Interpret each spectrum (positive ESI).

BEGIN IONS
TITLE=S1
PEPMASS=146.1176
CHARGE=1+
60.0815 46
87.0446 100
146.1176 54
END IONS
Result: Ion formula C7H16NO2+; adduct and structure open. Observed at 0.3 min.
Candidates for C7H16NO2 [M]+, with the chance of each: 41% Deoxycarnitine, C[N+](C)(C)CCCC(=O)O; 32% Acetylcholine, CC(=O)OCC[N+](C)(C)C; 27% something else
Peak assignments: 146.1176 C7H16NO2+ precursor; 87.0446 C4H7O2+ (C3H9N lost); 60.0815 C3H10N+ (C4H6O2 lost)

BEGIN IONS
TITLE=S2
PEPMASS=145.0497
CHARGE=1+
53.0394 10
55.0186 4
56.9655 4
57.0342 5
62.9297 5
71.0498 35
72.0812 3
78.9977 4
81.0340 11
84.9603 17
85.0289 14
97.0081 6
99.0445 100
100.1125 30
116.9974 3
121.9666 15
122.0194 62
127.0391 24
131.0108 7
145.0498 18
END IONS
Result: Ion formula C6H9O4+; adduct and structure open. Observed at 0.4 min.
Peak assignments: 145.0498 C6H9O4+ precursor; 127.0391 C6H7O3+ (H2O lost); 99.0445 C5H7O2+ (CH2O2 lost); 85.0289 C4H5O2+ (C2H4O2 lost); 81.0340 C5H5O+ (CH2O2 + H2O lost); 71.0498 C4H7O+ (C2H2O3 lost); 57.0342 C3H5O+ (C3H4O3 lost); 55.0186 C3H3O+ (C3H6O3 lost); 53.0394 C4H5+ (C2H4O4 lost)

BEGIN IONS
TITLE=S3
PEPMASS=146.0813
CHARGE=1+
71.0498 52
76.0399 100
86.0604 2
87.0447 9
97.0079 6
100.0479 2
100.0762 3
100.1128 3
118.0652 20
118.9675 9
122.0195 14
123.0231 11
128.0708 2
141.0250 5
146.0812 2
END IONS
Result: Ion formula probably C6H12NO3+. This ion alone may not settle the call. Observed at 0.8 min.
Peak assignments: 146.0812 C6H12NO3+ precursor; 87.0447 C4H7O2+ (C2H5NO lost); 76.0399 C2H6NO2+ (C4H6O lost); 71.0498 C4H7O+ (C2H5NO2 lost)

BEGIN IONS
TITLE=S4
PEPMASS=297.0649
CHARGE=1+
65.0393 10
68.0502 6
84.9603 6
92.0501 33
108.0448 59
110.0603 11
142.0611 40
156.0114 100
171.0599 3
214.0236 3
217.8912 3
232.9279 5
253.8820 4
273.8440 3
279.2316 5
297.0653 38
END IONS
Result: Likely formula C11H12N4O4S ([M+H]+, ion C11H13N4O4S+). Class: Benzene and substituted derivatives. Observed at 1.5 min.
Candidates for C11H12N4O4S [M+H]+, with the chance of each: 15% COc1cc(NS(=O)(=O)c2ccc(N)cc2)[nH]c(=O)n1; 4% COc1cnc(NS(=O)(=O)c2ccc(N)cc2)[nH]c1=O; 81% something else
Peak assignments: 297.0653 C11H13N4O4S+ precursor; 156.0114 C6H6NO2S+ (C5H7N3O2 lost); 142.0611 C5H8N3O2+ (C6H5NO2S lost); 110.0603 C6H8NO+ (C5H5N3O3S lost); 108.0448 C6H6NO+ (C5H7N3O3S lost); 92.0501 C6H6N+; 68.0502 C4H6N+; 65.0393 C5H5+

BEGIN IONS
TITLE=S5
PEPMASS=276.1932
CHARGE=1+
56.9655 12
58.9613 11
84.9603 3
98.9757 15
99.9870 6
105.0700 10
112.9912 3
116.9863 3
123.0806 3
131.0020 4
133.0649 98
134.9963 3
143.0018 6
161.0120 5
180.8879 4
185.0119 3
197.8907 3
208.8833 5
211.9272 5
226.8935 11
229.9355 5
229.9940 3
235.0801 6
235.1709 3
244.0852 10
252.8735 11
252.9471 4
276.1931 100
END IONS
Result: Ion formula C15H27NNaO2+; adduct and structure open. This ion alone may not settle the call. Observed at 5.9 min.
Peak assignments: 276.1931 C15H27NNaO2+ precursor; 133.0649 C9H9O+ (C6H18NNaO lost); 105.0700 C8H9+ (C7H18NNaO2 lost)

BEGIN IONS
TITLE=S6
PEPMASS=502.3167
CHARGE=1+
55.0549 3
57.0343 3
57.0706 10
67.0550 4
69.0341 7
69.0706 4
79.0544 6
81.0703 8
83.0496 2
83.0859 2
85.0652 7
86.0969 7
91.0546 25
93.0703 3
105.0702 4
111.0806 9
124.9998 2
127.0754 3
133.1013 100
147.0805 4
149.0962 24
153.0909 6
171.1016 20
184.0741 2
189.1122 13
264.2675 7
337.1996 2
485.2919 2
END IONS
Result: Ion formula C29H44NO6+; adduct and structure open. Class: Benzene and substituted derivatives. Observed at 7.6 min.
Peak assignments: 189.1122 C9H17O4+; 171.1016 C9H15O3+; 153.0909 C9H13O2+; 149.0962 C10H13O+; 133.1013 C10H13+; 111.0806 C7H11O+; 91.0546 C7H7+; 85.0652 C5H9O+; 81.0703 C6H9+; 79.0544 C6H7+; 69.0341 C4H5O+; 57.0706 C4H9+

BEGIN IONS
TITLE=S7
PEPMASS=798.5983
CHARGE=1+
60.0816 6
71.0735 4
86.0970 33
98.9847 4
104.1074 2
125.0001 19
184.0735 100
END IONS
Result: Ion formula C45H85NO8P+; adduct and structure open. Class: Glycerophospholipids. Observed at 8.7 min.
Peak assignments: 184.0735 C5H15NO4P+; 125.0001 C2H6O4P+; 98.9847 H4O4P+; 86.0970 C5H12N+; 60.0816 C3H10N+

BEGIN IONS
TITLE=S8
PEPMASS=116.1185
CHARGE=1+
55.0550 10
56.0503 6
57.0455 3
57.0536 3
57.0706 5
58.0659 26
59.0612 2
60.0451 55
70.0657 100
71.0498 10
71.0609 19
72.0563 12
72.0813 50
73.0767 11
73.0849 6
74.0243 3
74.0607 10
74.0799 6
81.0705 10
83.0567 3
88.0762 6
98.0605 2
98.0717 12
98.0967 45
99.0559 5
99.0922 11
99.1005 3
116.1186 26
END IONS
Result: Likely formula C5H13N3 ([M+H]+, ion C5H14N3+). Observed at 10.6 min.
Candidates for C5H13N3 [M+H]+, with the chance of each: 35% 1-Amino-4-methylpiperazine, CN1CCN(N)CC1; 16% 1,3,6-triazocane, C1CNCNCCN1; 8% N=CCNCCCN (in silico); 4% 1,2,5-triazocane, C1CNCCNNC1; 37% something else
Peak assignments: 116.1186 C5H14N3+ precursor; 99.0922 C5H11N2+ (NH3 lost); 73.0767 C3H9N2+ (C2H5N lost); 72.0813 C4H10N+ (CH4N2 lost); 71.0609 C3H7N2+ (C2H7N lost); 70.0657 C4H8N+ (CH6N2 lost); 58.0659 C3H8N+ (C2H6N2 lost); 57.0706 C4H9+ (CH5N3 lost); 56.0503 C3H6N+ (C2H8N2 lost); 55.0550 C4H7+ (CH7N3 lost)

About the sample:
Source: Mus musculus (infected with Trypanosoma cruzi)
MS platform: Q Exactive
Latitude and longitude as deposited: 35.19 N, 97.44 W
Treatment: vehicle
Extract: methanol (100%)
Material: blood plasma
Method: polar C18, positive mode, Q Exactive
Health: acute Chagas disease
Data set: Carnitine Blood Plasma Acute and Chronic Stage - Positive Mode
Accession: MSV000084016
